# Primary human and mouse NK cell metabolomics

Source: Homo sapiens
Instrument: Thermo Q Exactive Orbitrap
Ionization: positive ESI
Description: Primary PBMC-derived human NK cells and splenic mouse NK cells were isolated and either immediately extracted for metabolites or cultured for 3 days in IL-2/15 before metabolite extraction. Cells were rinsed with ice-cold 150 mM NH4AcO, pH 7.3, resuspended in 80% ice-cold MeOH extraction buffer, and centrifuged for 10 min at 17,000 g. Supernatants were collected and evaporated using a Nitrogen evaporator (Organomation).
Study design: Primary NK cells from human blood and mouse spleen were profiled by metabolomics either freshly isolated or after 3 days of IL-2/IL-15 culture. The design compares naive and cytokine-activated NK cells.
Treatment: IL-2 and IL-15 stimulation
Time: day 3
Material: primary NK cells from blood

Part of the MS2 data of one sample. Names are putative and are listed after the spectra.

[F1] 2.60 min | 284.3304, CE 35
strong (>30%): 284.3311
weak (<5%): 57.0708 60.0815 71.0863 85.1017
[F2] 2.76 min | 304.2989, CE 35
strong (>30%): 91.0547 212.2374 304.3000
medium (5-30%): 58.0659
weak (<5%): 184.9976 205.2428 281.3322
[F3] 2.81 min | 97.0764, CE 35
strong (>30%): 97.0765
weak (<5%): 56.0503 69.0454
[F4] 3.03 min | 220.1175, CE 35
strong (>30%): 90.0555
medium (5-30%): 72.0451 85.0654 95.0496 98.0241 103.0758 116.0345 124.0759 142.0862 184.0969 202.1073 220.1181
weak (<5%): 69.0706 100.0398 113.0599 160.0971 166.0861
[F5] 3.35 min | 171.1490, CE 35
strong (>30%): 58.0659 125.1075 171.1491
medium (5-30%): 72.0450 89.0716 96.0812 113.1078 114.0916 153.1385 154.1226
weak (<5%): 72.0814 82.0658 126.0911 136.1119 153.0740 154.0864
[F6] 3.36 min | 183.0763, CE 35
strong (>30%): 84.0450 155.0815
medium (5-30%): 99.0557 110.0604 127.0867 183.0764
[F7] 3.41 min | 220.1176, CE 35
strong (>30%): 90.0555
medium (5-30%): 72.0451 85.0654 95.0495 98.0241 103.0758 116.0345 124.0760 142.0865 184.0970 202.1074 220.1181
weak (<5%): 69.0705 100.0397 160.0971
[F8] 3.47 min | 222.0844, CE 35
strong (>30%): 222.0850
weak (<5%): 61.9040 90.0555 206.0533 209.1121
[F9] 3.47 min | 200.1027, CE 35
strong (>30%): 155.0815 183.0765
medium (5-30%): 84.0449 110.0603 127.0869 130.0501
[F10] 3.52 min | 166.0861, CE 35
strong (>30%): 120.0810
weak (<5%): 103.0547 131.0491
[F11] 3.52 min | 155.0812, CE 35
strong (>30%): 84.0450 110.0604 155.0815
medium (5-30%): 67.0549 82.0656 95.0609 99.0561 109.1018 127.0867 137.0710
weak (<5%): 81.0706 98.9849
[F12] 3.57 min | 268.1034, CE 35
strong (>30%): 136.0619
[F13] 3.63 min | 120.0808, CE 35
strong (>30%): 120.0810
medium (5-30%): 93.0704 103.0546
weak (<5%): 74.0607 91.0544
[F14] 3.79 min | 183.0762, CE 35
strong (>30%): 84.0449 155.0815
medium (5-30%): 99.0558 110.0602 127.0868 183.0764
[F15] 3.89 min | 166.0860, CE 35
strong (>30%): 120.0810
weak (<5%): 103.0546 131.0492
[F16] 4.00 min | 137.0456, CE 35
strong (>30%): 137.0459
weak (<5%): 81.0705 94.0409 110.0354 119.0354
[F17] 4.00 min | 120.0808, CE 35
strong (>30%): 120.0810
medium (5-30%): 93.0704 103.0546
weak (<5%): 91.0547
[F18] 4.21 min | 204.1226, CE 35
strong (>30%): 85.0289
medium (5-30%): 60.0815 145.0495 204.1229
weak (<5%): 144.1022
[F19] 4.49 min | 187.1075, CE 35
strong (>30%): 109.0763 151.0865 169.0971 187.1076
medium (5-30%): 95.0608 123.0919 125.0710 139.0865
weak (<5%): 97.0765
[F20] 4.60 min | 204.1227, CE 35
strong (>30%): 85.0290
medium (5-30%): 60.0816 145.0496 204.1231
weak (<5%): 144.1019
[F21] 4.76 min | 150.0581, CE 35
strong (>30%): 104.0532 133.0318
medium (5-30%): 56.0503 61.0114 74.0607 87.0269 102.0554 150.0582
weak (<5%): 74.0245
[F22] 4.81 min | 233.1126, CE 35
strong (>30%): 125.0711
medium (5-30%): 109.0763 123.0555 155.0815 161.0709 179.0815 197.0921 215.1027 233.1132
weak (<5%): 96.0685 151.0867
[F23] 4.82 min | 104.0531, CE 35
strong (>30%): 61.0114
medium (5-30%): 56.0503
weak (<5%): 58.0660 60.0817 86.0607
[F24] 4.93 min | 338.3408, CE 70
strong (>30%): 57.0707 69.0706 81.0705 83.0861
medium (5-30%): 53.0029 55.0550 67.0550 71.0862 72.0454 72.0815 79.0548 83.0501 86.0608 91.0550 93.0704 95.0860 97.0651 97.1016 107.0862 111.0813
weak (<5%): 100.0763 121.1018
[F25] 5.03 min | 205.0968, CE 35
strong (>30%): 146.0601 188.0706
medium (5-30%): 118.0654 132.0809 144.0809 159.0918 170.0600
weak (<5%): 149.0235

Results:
F1 (284.3304): Ion C19H42N+, likely [M]+ of C19H42N; structure open. Class: Organonitrogen compounds.
Structure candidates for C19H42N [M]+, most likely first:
- cetrimonium, CCCCCCCCCCCCCCCC[N+](C)(C)C, p=18%
- other, p=82%
Annotated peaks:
- 57.0708 = C4H9+
- 60.0815 = C3H10N+
- 71.0863 = C5H11+
- 85.1017 = C6H13+
- 284.3311 = C19H42N+ (precursor)
F2 (304.2989): Ion formula C21H38N+; adduct and structure open. (p = 1.00).
Annotated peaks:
- 58.0659 = C3H8N+
- 91.0547 = C7H7+
- 212.2374 = C14H30N+ (loss of C7H8)
- 304.3000 = C21H38N+ (precursor)
F3 (97.0764): Ion formula C5H9N2+; adduct and structure open. (p = 0.98).
Annotated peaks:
- 56.0503 = C3H6N+ (loss of C2H3N)
- 69.0454 = C3H5N2+ (loss of C2H4)
- 97.0765 = C5H9N2+ (precursor)
F4 (220.1175): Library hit: pantothenic acid; C9H17NO5; [M+H]+; CC(C)(CO)C(O)C(=O)NCCC(=O)O.
Annotated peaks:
- 69.0706 = C5H9+
- 72.0451 = C3H6NO+
- 85.0654 = C5H9O+
- 90.0555 = C3H8NO2+
- 95.0496 = C6H7O+
- 98.0241 = C4H4NO2+
- 100.0398 = C4H6NO2+
- 103.0758 = C5H11O2+ from *C(O)C(C)(C)CO
- 113.0599 = C6H9O2+
- 116.0345 = C4H6NO3+ from *C(=O)NCCC(=O)O
- 124.0759 = C7H10NO+ (loss of C2H8O4)
- 142.0862 = C7H12NO2+ (loss of C2H6O3)
- 160.0971 = C7H14NO3+ from *CNC(=O)C(O)C(C)(C)CO
- 166.0861 = C9H12NO2+ (loss of 3 H2O)
- 184.0969 = C9H14NO3+ (loss of 2 H2O)
- 202.1073 = C9H16NO4+ (loss of H2O)
- 220.1181 = C9H18NO5+ (precursor)
F5 (171.1490): Ion C9H19N2O+, likely [M+H]+ of C9H18N2O; structure open.
Structure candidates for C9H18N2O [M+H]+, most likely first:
- 6-amino-N-cyclopropylhexanamide, NCCCCCC(=O)NC1CC1, p=13%
- other, p=87%
Annotated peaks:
- 58.0659 = C3H8N+
- 72.0450 = C3H6NO+ (loss of C6H13N)
- 82.0658 = C5H8N+ (loss of C4H11NO)
- 89.0716 = C3H9N2O+ (loss of C6H10)
- 96.0812 = C6H10N+ (loss of C3H9NO)
- 113.1078 = C6H13N2+ (loss of C3H6O)
- 114.0916 = C6H12NO+ (loss of C3H7N)
- 125.1075 = C7H13N2+ (loss of C2H6O)
- 126.0911 = C7H12NO+ (loss of C2H7N)
- 153.1385 = C9H17N2+ (loss of H2O)
- 154.1226 = C9H16NO+ (loss of NH3)
- 171.1491 = C9H19N2O+ (precursor)
F6 (183.0763): Ion formula C8H11N2O3+; adduct and structure open. Class: Carboxylic acids and derivatives. (p = 0.99).
Annotated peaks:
- 84.0450 = C4H6NO+ (loss of C4H5NO2)
- 99.0557 = C4H7N2O+ (loss of C4H4O2)
- 110.0604 = C6H8NO+ (loss of C2H3NO2)
- 127.0867 = C6H11N2O+ (loss of C2O2)
- 155.0815 = C7H11N2O2+ (loss of CO)
- 183.0764 = C8H11N2O3+ (precursor)
F7 (220.1176): pantothenic acid, C9H17NO5, [M+H]+, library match (level 2). SMILES CC(C)(CO)C(O)C(=O)NCCC(=O)O.
Annotated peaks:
- 69.0705 = C5H9+
- 72.0451 = C3H6NO+
- 85.0654 = C5H9O+
- 90.0555 = C3H8NO2+
- 95.0495 = C6H7O+
- 98.0241 = C4H4NO2+
- 100.0397 = C4H6NO2+
- 103.0758 = C5H11O2+ from *C(O)C(C)(C)CO
- 116.0345 = C4H6NO3+ from *C(=O)NCCC(=O)O
- 124.0760 = C7H10NO+ (loss of C2H8O4)
- 142.0865 = C7H12NO2+ (loss of C2H6O3)
- 160.0971 = C7H14NO3+ from *CNC(=O)C(O)C(C)(C)CO
- 184.0970 = C9H14NO3+ (loss of 2 H2O)
- 202.1074 = C9H16NO4+ (loss of H2O)
- 220.1181 = C9H18NO5+ (precursor)
F8 (222.0844): Ion formula C8H13N3NaO3+; adduct and structure open. Class: Carboxylic acids and derivatives. This ion alone may not settle the call. (p = 0.97).
Annotated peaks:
- 90.0555 = C3H8NO2+
- 206.0533 = C7H9N3NaO3+ (loss of CH4)
- 222.0850 = C8H13N3NaO3+ (precursor)
F9 (200.1027): Ion formula C8H14N3O3+; adduct and structure open. Class: Carboxylic acids and derivatives.
Structure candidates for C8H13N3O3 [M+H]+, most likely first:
- 3-[(2S,5S)-5-methyl-3,6-dioxopiperazin-2-yl]propanamide, CC1NC(=O)C(CCC(N)=O)NC1=O, p=27%
- other, p=73%
Annotated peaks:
- 84.0449 = C4H6NO+
- 110.0603 = C6H8NO+ (loss of C2H6N2O2)
- 127.0869 = C6H11N2O+ (loss of C2H3NO2)
- 130.0501 = C5H8NO3+ (loss of C3H6N2)
- 155.0815 = C7H11N2O2+ (loss of CH3NO)
- 183.0765 = C8H11N2O3+ (loss of NH3)
F10 (166.0861): Best structure, with high confidence: Phenylalanine, NC(Cc1ccccc1)C(=O)O (C9H11NO2, [M+H]+). Class: Carboxylic acids and derivatives.
Structure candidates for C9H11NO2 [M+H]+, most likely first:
- Phenylalanine, NC(Cc1ccccc1)C(=O)O, p=94%
- other, p=6%
Annotated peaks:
- 103.0547 = C8H7+ (loss of CH5NO2)
- 120.0810 = C8H10N+ phenylalanine immonium
F11 (155.0812): Ion formula C7H11N2O2+; adduct and structure open. (p = 0.99).
Annotated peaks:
- 67.0549 = C5H7+ (loss of C2H4N2O2)
- 81.0706 = C6H9+ (loss of CH2N2O2)
- 82.0656 = C5H8N+ (loss of C2H3NO2)
- 84.0450 = C4H6NO+ (loss of C3H5NO)
- 95.0609 = C5H7N2+ (loss of C2H4O2)
- 99.0561 = C4H7N2O+ (loss of C3H4O)
- 110.0604 = C6H8NO+ (loss of CH3NO)
- 127.0867 = C6H11N2O+ (loss of CO)
- 137.0710 = C7H9N2O+ (loss of H2O)
- 155.0815 = C7H11N2O2+ (precursor)
F12 (268.1034): Ion formula C10H14N5O4+; adduct and structure open. (p = 1.00).
Structure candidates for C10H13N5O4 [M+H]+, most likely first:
- Adenosine, Nc1ncnc2c1ncn2C1OC(CO)C(O)C1O, p=27%
- 2-(hydroxymethyl)-5-(2-imino-1H-purin-9-yl)oxolane-3,4-diol, N=c1nc2c(c[nH]1)ncn2C1OC(CO)C(O)C1O, p=4%
- 2-(6-aminopurin-9-yl)-5-methoxyoxolane-3,4-diol, COC1OC(n2cnc3c(N)ncnc32)C(O)C1O, p=3%
- other, p=66%
Annotated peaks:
- 136.0619 = C5H6N5+
F13 (120.0808): Ion formula C8H10N+; adduct and structure open.
Annotated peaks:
- 91.0544 = C7H7+ (loss of CH3N)
- 93.0704 = C7H9+ (loss of HCN)
- 103.0546 = C8H7+ (loss of NH3)
- 120.0810 = C8H10N+ (precursor)
F14 (183.0762): Ion formula C8H11N2O3+; adduct and structure open. Class: Carboxylic acids and derivatives.
Annotated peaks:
- 84.0449 = C4H6NO+ (loss of C4H5NO2)
- 99.0558 = C4H7N2O+ (loss of C4H4O2)
- 110.0602 = C6H8NO+ (loss of C2H3NO2)
- 127.0868 = C6H11N2O+ (loss of C2O2)
- 155.0815 = C7H11N2O2+ (loss of CO)
- 183.0764 = C8H11N2O3+ (precursor)
F15 (166.0860): Best structure, with high confidence: Phenylalanine, NC(Cc1ccccc1)C(=O)O (C9H11NO2, [M+H]+). Class: Carboxylic acids and derivatives. (p = 0.94).
Structure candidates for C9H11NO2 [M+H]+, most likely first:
- Phenylalanine, NC(Cc1ccccc1)C(=O)O, p=94%
- other, p=6%
Annotated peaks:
- 103.0546 = C8H7+ (loss of CH5NO2)
- 120.0810 = C8H10N+ phenylalanine immonium
F16 (137.0456): Ion C5H5N4O+, likely [M+H]+ of C5H4N4O; structure open. Class: Imidazopyrimidines.
Structure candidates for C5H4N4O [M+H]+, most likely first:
- Hypoxanthine, Oc1ncnc2nc[nH]c12, p=34%
- Allopurinol, Oc1ncnc2n[nH]cc12, p=7%
- other, p=59%
Annotated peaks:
- 94.0409 = C4H4N3+ (loss of HNCO)
- 110.0354 = C4H4N3O+ (loss of HCN)
- 119.0354 = C5H3N4+ (loss of H2O)
- 137.0459 = C5H5N4O+ (precursor)
F17 (120.0808): Ion formula C8H10N+; adduct and structure open. (p = 1.00).
Annotated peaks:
- 91.0547 = C7H7+ (loss of CH3N)
- 93.0704 = C7H9+ (loss of HCN)
- 103.0546 = C8H7+ (loss of NH3)
- 120.0810 = C8H10N+ (precursor)
F18 (204.1226): Ion formula C9H18NO4+; adduct and structure open. Class: Carboxylic acids and derivatives.
Annotated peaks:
- 60.0815 = C3H10N+
- 85.0289 = C4H5O2+
- 145.0495 = C6H9O4+ (loss of C3H9N)
- 204.1229 = C9H18NO4+ (precursor)
F19 (187.1075): Ion C8H15N2O3+, likely [M+H]+ of C8H14N2O3; structure open. Class: Azoles.
Annotated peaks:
- 95.0608 = C5H7N2+ (loss of C3H8O3)
- 109.0763 = C6H9N2+ (loss of C2H6O3)
- 123.0919 = C7H11N2+ (loss of CH2O2 + H2O)
- 125.0710 = C6H9N2O+ (loss of C2H6O2)
- 139.0865 = C7H11N2O+ (loss of CH4O2)
- 151.0865 = C8H11N2O+ (loss of 2 H2O)
- 169.0971 = C8H13N2O2+ (loss of H2O)
- 187.1076 = C8H15N2O3+ (precursor)
F20 (204.1227): Ion formula C9H18NO4+; adduct and structure open. Class: Carboxylic acids and derivatives. (p = 1.00).
Annotated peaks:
- 60.0816 = C3H10N+
- 85.0290 = C4H5O2+
- 145.0496 = C6H9O4+ (loss of C3H9N)
- 204.1231 = C9H18NO4+ (precursor)
F21 (150.0581): Methionine, C5H11NO2S, [M+H]+, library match (level 2). SMILES CSCCC(N)C(=O)O. (Organic acids and derivatives / Carboxylic acids and derivatives).
Annotated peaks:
- 56.0503 = C3H6N+ (loss of C2H6O2S)
- 61.0114 = C2H5S+ (loss of C3H7NO2)
- 74.0245 = C2H4NO2+ (loss of C3H8S)
- 74.0607 = C3H8NO+ (loss of C2H4OS)
- 87.0269 = C4H7S+ (loss of CH5NO2)
- 102.0554 = C4H8NO2+ (loss of CH4S)
- 104.0532 = C4H10NS+ (loss of CH2O2)
- 133.0318 = C5H9O2S+ (loss of NH3)
- 150.0582 = C5H12NO2S+ (precursor)
F22 (233.1126): Ion C9H17N2O5+, likely [M+H]+ of C9H16N2O5; structure open.
Structure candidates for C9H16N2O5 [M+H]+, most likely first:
- CC(O)c1ncc(C(O)C(O)C(O)CO)[nH]1, p=14%
- Cc1ncc(C(O)C(O)C(O)C(O)CO)[nH]1 (in silico), p=7%
- OCC(O)C(O)C(O)C(O)Cc1cnc[nH]1 (in silico), p=7%
- other, p=72%
Annotated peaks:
- 109.0763 = C6H9N2+
- 123.0555 = C6H7N2O+
- 125.0711 = C6H9N2O+
- 151.0867 = C8H11N2O+ (loss of CH6O4)
- 155.0815 = C7H11N2O2+ (loss of C2H6O3)
- 161.0709 = C9H9N2O+ (loss of H8O4)
- 179.0815 = C9H11N2O2+ (loss of 3 H2O)
- 197.0921 = C9H13N2O3+ (loss of 2 H2O)
- 215.1027 = C9H15N2O4+ (loss of H2O)
- 233.1132 = C9H17N2O5+ (precursor)
F23 (104.0531): Ion formula C4H10NS+; adduct and structure open. May be an in-source fragment. (p = 1.00).
Annotated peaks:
- 56.0503 = C3H6N+ (loss of CH4S)
- 60.0817 = C3H10N+ (loss of CS)
- 61.0114 = C2H5S+ (loss of C2H5N)
F24 (338.3408): Level 3: C22H43NO | [M+H]+ | FA 22:1 amide or isomer.
Annotated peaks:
- 55.0550 = C4H7+
- 57.0707 = C4H9+
- 67.0550 = C5H7+
- 69.0706 = C5H9+
- 71.0862 = C5H11+
- 81.0705 = C6H9+
- 83.0861 = C6H11+
- 86.0608 = C4H8NO+
- 93.0704 = C7H9+
- 95.0860 = C7H11+
- 97.0651 = C6H9O+
- 97.1016 = C7H13+
- 100.0763 = C5H10NO+
- 107.0862 = C8H11+
- 111.0813 = C7H11O+
- 121.1018 = C9H13+
F25 (205.0968): [M+H]+ of Tryptophan (C11H12N2O2); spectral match. NC(Cc1c[nH]c2ccccc12)C(=O)O The isomer O=C(O)CNCc1c[nH]c2ccccc12 fits about as well.
Annotated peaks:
- 118.0654 = C8H8N+ (loss of C3H5NO2)
- 132.0809 = C9H10N+ (loss of C2H3NO2)
- 144.0809 = C10H10N+ (loss of CH3NO2)
- 146.0601 = C9H8NO+ (loss of C2H5NO)
- 159.0918 = C10H11N2+ (loss of CH2O2)
- 170.0600 = C11H8NO+ (loss of H2O + NH3)
- 188.0706 = C11H10NO2+ (loss of NH3)
